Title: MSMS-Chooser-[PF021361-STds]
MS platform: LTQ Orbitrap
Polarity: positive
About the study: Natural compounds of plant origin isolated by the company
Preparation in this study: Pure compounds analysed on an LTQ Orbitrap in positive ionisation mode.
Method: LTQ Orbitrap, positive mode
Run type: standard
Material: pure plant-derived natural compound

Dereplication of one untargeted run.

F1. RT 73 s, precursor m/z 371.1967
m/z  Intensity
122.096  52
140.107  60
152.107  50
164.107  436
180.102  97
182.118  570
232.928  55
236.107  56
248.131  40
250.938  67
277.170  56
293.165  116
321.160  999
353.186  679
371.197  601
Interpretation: Ion C21H27N2O4+, likely [M+H]+ of C21H26N2O4; structure open. Estimated probability 0.95.

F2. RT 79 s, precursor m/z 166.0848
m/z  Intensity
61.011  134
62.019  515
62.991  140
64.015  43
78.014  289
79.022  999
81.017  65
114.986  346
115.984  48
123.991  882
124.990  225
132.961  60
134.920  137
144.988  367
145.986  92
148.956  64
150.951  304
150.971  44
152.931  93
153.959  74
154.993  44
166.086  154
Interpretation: No annotation.

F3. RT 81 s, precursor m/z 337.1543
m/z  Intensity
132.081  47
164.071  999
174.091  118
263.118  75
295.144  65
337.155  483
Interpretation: Ion C20H21N2O3+, likely [M+H]+ of C20H20N2O3; structure open. Estimated probability 0.96.
